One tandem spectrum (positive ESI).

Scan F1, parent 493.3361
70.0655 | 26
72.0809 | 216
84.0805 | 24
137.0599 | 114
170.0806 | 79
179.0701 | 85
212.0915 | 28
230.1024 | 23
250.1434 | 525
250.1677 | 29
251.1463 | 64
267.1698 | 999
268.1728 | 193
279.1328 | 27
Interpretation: No annotation. Elutes at 1.0 min.

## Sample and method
Source: Mus musculus
Instrument: Q Exactive
Sample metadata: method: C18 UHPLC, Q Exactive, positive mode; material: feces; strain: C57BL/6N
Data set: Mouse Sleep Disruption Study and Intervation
Tags: Sleep Disruption
